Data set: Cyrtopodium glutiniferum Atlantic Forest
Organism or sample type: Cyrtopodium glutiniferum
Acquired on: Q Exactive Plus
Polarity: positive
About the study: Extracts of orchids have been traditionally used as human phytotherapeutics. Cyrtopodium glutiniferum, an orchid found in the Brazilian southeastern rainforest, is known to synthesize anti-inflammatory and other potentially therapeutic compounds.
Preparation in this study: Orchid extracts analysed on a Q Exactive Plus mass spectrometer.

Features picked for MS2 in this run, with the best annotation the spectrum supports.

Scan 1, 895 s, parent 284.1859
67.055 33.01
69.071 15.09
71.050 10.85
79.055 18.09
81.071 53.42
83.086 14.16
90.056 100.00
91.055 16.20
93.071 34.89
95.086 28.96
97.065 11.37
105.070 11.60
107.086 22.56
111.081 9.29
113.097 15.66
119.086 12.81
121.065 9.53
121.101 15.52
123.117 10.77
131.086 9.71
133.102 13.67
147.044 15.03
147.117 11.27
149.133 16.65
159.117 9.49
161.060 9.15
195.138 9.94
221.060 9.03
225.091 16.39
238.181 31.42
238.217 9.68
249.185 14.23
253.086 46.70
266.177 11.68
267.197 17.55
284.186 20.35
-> Ion formula C15H26NO4+; adduct and structure open. Estimated probability 1.00.
Fragment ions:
67.055 C5H7+
69.071 C5H9+
71.050 C4H7O+
79.055 C6H7+
81.071 C6H9+
83.086 C6H11+
90.056 C3H8NO2+
91.055 C7H7+
93.071 C7H9+
95.086 C7H11+
97.065 C6H9O+
105.070 C8H9+
107.086 C8H11+
111.081 C7H11O+
113.097 C7H13O+
119.086 C9H11+
121.065 C8H9O+
121.101 C9H13+
123.117 C9H15+
131.086 C10H11+
133.102 C10H13+
147.044 C9H7O2+
147.117 C11H15+
149.133 C11H17+
159.117 C12H15+
195.138 C12H19O2+ (C3H7NO2 lost)
238.181 C14H24NO2+ (CH2O2 lost)
266.177 C15H24NO3+ (H2O lost)
284.186 C15H26NO4+ precursor

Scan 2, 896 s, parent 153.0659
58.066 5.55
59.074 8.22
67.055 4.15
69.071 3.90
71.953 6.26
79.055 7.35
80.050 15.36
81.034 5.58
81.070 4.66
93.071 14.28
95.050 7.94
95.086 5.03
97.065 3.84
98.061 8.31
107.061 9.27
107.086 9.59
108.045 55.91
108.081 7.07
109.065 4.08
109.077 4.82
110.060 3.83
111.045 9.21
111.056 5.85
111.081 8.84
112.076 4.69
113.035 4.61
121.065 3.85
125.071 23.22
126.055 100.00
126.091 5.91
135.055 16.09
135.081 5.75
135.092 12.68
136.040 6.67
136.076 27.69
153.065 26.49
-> Ion formula C7H9N2O2+; adduct and structure open. Estimated probability 0.99.
Fragment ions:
67.055 C5H7+ (C2H2N2O2 lost)
79.055 C6H7+ (CH2N2O2 lost)
80.050 C5H6N+ (C2H3NO2 lost)
81.034 C5H5O+ (C2H4N2O lost)
81.070 C6H9+ (CN2O2 lost)
95.050 C6H7O+ (CH2N2O lost)
98.061 C5H8NO+ (C2HNO lost)
107.061 C6H7N2+ (CH2O2 lost)
108.045 C6H6NO+ (CH3NO lost)
109.077 C6H9N2+ (CO2 lost)
111.045 C6H7O2+ (CH2N2 lost)
111.056 C5H7N2O+ (C2H2O lost)
113.035 C4H5N2O2+ (C3H4 lost)
125.071 C6H9N2O+ (CO lost)
126.055 C6H8NO2+ (HCN lost)
135.055 C7H7N2O+ (H2O lost)
136.040 C7H6NO2+ (NH3 lost)
153.065 C7H9N2O2+ precursor

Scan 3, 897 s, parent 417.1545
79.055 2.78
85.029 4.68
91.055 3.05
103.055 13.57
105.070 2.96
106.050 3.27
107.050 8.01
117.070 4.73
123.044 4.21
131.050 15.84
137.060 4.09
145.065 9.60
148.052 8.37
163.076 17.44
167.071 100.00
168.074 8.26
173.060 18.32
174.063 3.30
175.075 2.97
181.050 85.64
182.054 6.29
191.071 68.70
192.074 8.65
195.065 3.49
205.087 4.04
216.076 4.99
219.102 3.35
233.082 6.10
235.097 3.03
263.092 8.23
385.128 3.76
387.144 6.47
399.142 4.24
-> Ion formula C22H25O8+; adduct and structure open. Class: Furanoid lignans. Estimated probability 1.00.
Fragment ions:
85.029 C4H5O2+
103.055 C8H7+
107.050 C7H7O+
117.070 C9H9+
123.044 C7H7O2+
131.050 C9H7O+
137.060 C8H9O2+
145.065 C10H9O+
163.076 C10H11O2+
167.071 C9H11O3+
173.060 C11H9O2+
181.050 C9H9O4+
191.071 C11H11O3+
205.087 C12H13O3+
233.082 C13H13O4+
263.092 C14H15O5+

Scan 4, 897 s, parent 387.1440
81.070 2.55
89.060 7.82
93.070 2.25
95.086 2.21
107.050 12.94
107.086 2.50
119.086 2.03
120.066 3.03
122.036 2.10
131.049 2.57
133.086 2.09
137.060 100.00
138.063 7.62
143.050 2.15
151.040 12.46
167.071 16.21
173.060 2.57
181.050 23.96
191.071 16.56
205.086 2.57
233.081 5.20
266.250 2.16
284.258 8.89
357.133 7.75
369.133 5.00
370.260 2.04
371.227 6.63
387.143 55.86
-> Unassigned.

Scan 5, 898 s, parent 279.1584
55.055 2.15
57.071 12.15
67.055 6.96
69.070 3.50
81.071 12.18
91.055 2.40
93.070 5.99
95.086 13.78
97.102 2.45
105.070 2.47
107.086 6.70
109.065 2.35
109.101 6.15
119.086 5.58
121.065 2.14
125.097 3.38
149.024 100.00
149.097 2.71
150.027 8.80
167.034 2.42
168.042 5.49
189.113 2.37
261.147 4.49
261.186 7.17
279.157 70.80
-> C16H22O4, [M+H]+: Dibutyl phthalate or an isomer (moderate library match). CCCCOC(=O)c1ccccc1C(=O)OCCCC.
Fragment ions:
55.055 C4H7+
57.071 C4H9+
67.055 C5H7+
69.070 C5H9+
81.071 C6H9+
95.086 C7H11+
105.070 C8H9+
109.101 C8H13+
119.086 C9H11+
149.024 C8H5O3+
167.034 C8H7O4+
279.157 C16H23O4+ precursor

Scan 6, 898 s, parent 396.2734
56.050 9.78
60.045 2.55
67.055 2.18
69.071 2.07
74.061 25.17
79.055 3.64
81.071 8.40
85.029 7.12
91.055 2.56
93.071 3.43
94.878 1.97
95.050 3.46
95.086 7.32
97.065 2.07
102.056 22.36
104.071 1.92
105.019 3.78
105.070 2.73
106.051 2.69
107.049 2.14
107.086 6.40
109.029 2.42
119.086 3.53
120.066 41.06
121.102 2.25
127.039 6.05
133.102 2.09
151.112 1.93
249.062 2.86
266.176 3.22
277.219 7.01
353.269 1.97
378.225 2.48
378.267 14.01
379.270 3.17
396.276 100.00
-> Ion formula C22H38NO5+; adduct and structure open. Class: Carboxylic acids and derivatives. Estimated probability 1.00.
Fragment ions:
56.050 C3H6N+
60.045 C2H6NO+
67.055 C5H7+
69.071 C5H9+
74.061 C3H8NO+
79.055 C6H7+
81.071 C6H9+
85.029 C4H5O2+
91.055 C7H7+
93.071 C7H9+
95.050 C6H7O+
95.086 C7H11+
97.065 C6H9O+
102.056 C4H8NO2+
104.071 C4H10NO2+
105.019 C3H5O4+
105.070 C8H9+
106.051 C3H8NO3+
107.049 C7H7O+
107.086 C8H11+
109.029 C6H5O2+
119.086 C9H11+
120.066 C4H10NO3+
121.102 C9H13+
127.039 C6H7O3+
133.102 C10H13+
151.112 C10H15O+
266.176 C15H24NO3+
396.276 C22H38NO5+ precursor

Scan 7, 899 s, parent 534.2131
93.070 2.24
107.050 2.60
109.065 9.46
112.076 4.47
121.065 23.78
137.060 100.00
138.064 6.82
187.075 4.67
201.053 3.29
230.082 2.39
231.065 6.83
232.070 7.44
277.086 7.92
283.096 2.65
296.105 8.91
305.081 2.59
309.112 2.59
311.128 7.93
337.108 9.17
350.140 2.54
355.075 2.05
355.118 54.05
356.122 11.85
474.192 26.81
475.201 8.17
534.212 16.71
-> Ion formula C30H32NO8+; adduct and structure open. Estimated probability 0.98.
Fragment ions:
109.065 C7H9O+
112.076 C6H10NO+
121.065 C8H9O+
137.060 C8H9O2+
187.075 C12H11O2+
231.065 C13H11O4+
277.086 C18H13O3+
337.108 C20H17O5+
355.118 C20H19O6+
534.212 C30H32NO8+ precursor

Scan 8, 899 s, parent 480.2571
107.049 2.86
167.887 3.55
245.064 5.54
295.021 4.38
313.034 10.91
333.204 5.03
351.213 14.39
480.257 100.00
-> No confident match or formula.

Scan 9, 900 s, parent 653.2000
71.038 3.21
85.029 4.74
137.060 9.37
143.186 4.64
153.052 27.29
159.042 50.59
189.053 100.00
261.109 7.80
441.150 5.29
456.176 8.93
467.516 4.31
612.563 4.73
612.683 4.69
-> No annotation.

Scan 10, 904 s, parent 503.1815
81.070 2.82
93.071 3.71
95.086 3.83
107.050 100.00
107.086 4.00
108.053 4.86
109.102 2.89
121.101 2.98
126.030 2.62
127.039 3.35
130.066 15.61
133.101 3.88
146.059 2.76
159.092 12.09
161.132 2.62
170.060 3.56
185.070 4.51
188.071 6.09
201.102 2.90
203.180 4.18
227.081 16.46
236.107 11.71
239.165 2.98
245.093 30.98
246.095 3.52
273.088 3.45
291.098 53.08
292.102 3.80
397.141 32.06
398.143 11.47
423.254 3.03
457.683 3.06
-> C28H27N2O7+; most likely C28H26N2O7 as [M+H]+. No structure assigned. Class: Carboxylic acids and derivatives. Estimated probability 0.96.
Fragment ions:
107.050 C7H7O+
107.086 C8H11+
130.066 C9H8N+
159.092 C10H11N2+
188.071 C11H10NO2+
236.107 C16H14NO+
245.093 C13H13N2O3+
291.098 C14H15N2O5+
397.141 C21H21N2O6+

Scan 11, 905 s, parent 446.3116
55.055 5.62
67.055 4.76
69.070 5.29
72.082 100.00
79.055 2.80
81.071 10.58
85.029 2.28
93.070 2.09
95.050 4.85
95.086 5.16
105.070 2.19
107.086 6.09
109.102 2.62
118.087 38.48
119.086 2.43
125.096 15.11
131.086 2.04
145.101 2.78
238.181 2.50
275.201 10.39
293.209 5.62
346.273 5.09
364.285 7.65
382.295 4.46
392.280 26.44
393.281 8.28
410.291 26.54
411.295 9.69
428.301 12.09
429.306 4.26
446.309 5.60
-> C23H44NO7+; most likely C23H43NO7 as [M+H]+. No structure assigned. Estimated probability 0.78.
Fragment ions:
55.055 C4H7+
67.055 C5H7+
69.070 C5H9+
72.082 C4H10N+
81.071 C6H9+
95.050 C6H7O+
95.086 C7H11+
107.086 C8H11+
118.087 C5H12NO2+
125.096 C8H13O+
392.280 C23H38NO4+ (3 H2O lost)
410.291 C23H40NO5+ (2 H2O lost)
446.309 C23H44NO7+ precursor

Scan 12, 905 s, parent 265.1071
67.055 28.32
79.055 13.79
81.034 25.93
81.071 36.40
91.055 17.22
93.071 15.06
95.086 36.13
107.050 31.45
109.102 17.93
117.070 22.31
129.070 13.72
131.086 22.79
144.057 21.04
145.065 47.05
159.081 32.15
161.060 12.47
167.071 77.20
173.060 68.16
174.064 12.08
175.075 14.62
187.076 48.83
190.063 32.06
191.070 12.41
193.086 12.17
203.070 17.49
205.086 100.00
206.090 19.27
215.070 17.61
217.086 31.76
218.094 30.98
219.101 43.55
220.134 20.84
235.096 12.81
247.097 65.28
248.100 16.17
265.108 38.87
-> Ion formula C14H17O5+; adduct and structure open. Estimated probability 0.99.
Ranked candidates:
COc1cc(C2OCC3C(O)OCC23)cc(OC)c1O as [M+H-H2O]+ 0.37
COC(=O)C=CC=Cc1cc(OC)c(O)c(OC)c1 as [M+H]+ 0.03
other 0.60
Fragment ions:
67.055 C5H7+
79.055 C6H7+
81.034 C5H5O+
81.071 C6H9+
91.055 C7H7+
93.071 C7H9+
95.086 C7H11+
107.050 C7H7O+
109.102 C8H13+
117.070 C9H9+
129.070 C10H9+
131.086 C10H11+
144.057 C10H8O+•
145.065 C10H9O+
159.081 C11H11O+
161.060 C10H9O2+
167.071 C9H11O3+ (C5H6O2 lost)
173.060 C11H9O2+ (C3H8O3 lost)
187.076 C12H11O2+ (C2H6O3 lost)
190.063 C11H10O3+•
193.086 C11H13O3+ (C3H4O2 lost)
203.070 C12H11O3+ (C2H6O2 lost)
205.086 C12H13O3+ (C2H4O2 lost)
217.086 C13H13O3+ (CH4O2 lost)
247.097 C14H15O4+ (H2O lost)
265.108 C14H17O5+ precursor

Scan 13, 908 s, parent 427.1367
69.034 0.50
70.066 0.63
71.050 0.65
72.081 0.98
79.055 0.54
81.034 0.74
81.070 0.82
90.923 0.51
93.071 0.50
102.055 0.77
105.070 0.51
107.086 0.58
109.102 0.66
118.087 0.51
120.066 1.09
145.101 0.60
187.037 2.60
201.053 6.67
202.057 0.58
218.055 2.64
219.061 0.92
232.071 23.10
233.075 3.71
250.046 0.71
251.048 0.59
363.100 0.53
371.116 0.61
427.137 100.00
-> C21H24NaO8+; most likely C21H24O8 as [M+Na]+. No structure assigned. Estimated probability 0.95.
Ranked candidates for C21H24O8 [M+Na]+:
COc1cc(C(=O)C(CO)Oc2c(OC)cc(C=CCO)cc2OC)ccc1O 0.43
Nitidanin, COc1cc(C2Oc3cc(C=CCO)cc(OC)c3OC2CO)cc(OC)c1O 0.09
COc1cc(C=CCO)cc(OC)c1OC(CO)C(O)c1ccc2c(c1)OCO2 (in silico) 0.03
other 0.45
Fragment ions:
187.037 C9H8NaO3+
201.053 C10H10NaO3+
218.055 C10H11NaO4+•
232.071 C11H13NaO4+•
427.137 C21H24NaO8+ precursor

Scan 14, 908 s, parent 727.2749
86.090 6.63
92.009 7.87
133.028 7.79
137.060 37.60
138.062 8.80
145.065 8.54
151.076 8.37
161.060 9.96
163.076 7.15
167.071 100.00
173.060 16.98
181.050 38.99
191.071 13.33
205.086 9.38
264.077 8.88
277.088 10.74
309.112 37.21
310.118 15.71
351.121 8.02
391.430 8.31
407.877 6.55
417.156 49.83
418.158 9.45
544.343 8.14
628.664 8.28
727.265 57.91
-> No annotation.

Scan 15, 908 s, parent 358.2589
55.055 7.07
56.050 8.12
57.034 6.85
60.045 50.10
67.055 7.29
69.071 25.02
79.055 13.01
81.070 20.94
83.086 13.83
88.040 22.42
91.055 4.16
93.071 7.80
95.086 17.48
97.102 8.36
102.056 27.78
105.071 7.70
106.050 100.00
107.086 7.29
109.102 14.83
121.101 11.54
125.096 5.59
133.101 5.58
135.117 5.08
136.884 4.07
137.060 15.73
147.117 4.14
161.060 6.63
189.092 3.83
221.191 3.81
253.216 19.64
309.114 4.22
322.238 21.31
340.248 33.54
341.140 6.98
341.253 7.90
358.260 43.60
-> C19H36NO5+; most likely C19H35NO5 as [M+H]+. No structure assigned. Class: Carboxylic acids and derivatives. Estimated probability 0.95.
Fragment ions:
55.055 C4H7+
56.050 C3H6N+
57.034 C3H5O+
60.045 C2H6NO+
67.055 C5H7+
69.071 C5H9+
79.055 C6H7+
81.070 C6H9+
83.086 C6H11+
88.040 C3H6NO2+
91.055 C7H7+
93.071 C7H9+
95.086 C7H11+
97.102 C7H13+
102.056 C4H8NO2+
105.071 C8H9+
106.050 C3H8NO3+
107.086 C8H11+
109.102 C8H13+
121.101 C9H13+
125.096 C8H13O+
133.101 C10H13+
135.117 C10H15+
137.060 C8H9O2+
147.117 C11H15+
161.060 C10H9O2+
322.238 C19H32NO3+ (2 H2O lost)
358.260 C19H36NO5+ precursor

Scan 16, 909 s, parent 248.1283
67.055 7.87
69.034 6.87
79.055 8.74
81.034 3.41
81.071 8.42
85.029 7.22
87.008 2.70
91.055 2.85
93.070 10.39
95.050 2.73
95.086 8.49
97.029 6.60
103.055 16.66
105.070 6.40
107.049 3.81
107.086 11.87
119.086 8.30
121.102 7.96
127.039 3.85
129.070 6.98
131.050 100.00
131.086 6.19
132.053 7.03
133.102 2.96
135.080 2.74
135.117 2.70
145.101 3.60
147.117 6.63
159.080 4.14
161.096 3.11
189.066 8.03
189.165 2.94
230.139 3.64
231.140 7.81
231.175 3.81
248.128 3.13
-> Ion formula C14H18NO3+; adduct and structure open. Estimated probability 0.99.
Fragment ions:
67.055 C5H7+
69.034 C4H5O+
79.055 C6H7+
81.071 C6H9+
85.029 C4H5O2+
93.070 C7H9+
95.086 C7H11+
97.029 C5H5O2+
103.055 C8H7+
105.070 C8H9+
107.086 C8H11+
119.086 C9H11+
121.102 C9H13+
129.070 C10H9+
131.050 C9H7O+
131.086 C10H11+
147.117 C11H15+
159.080 C11H11O+ (C3H7NO2 lost)
248.128 C14H18NO3+ precursor

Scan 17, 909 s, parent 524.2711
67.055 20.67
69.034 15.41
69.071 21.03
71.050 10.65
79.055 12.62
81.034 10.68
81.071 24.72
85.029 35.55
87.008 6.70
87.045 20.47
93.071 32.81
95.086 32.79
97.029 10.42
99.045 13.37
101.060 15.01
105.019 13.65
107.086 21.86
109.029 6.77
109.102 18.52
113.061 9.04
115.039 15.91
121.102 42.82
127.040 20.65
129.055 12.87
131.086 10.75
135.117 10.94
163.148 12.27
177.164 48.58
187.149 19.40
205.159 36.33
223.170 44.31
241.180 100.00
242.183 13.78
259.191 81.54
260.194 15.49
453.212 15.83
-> C23H42NO12+; most likely C23H38O12 as [M+NH4]+. No structure assigned. Estimated probability 0.98.
Fragment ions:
67.055 C5H7+
69.034 C4H5O+
69.071 C5H9+
71.050 C4H7O+
79.055 C6H7+
81.034 C5H5O+
81.071 C6H9+
85.029 C4H5O2+
87.008 C3H3O3+
87.045 C4H7O2+
93.071 C7H9+
95.086 C7H11+
97.029 C5H5O2+
99.045 C5H7O2+
101.060 C5H9O2+
105.019 C3H5O4+
107.086 C8H11+
109.029 C6H5O2+
109.102 C8H13+
113.061 C6H9O2+
115.039 C5H7O3+
121.102 C9H13+
127.040 C6H7O3+
129.055 C6H9O3+
131.086 C10H11+
135.117 C10H15+
163.148 C12H19+
177.164 C13H21+
187.149 C14H19+
205.159 C14H21O+
223.170 C14H23O2+
241.180 C14H25O3+
259.191 C14H27O4+

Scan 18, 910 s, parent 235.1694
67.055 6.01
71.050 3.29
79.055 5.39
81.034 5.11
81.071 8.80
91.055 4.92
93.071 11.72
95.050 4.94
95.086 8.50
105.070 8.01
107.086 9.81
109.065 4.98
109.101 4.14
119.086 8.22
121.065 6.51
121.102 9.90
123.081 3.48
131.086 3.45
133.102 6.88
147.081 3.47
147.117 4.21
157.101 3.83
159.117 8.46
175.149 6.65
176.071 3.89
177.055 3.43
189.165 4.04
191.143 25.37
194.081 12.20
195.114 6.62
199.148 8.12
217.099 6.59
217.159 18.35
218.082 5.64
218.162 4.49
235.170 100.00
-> Ion formula C15H23O2+; adduct and structure open. Estimated probability 1.00.
Fragment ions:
67.055 C5H7+
71.050 C4H7O+
79.055 C6H7+
81.034 C5H5O+
81.071 C6H9+
91.055 C7H7+
93.071 C7H9+
95.050 C6H7O+
95.086 C7H11+
105.070 C8H9+
107.086 C8H11+
109.065 C7H9O+
109.101 C8H13+
119.086 C9H11+
121.065 C8H9O+
121.102 C9H13+
123.081 C8H11O+
131.086 C10H11+
133.102 C10H13+
147.081 C10H11O+ (C5H12O lost)
147.117 C11H15+ (C4H8O2 lost)
157.101 C12H13+ (C3H10O2 lost)
159.117 C12H15+ (C3H8O2 lost)
175.149 C13H19+ (C2H4O2 lost)
189.165 C14H21+ (CH2O2 lost)
191.143 C13H19O+ (C2H4O lost)
199.148 C15H19+ (2 H2O lost)
217.159 C15H21O+ (H2O lost)
235.170 C15H23O2+ precursor
